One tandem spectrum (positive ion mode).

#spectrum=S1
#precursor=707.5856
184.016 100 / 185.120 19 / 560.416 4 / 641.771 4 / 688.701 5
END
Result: Not annotated. tR 3045 s.

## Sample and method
Organism or sample type: Homo sapiens
Acquired on: LTQ Orbitrap Velos
Method: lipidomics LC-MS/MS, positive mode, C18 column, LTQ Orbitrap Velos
Time: 48 h
Material: cultured lung cells, lipid extract
Strain: Calu-3
Extract: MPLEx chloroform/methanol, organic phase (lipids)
Treatment: mock infection
Data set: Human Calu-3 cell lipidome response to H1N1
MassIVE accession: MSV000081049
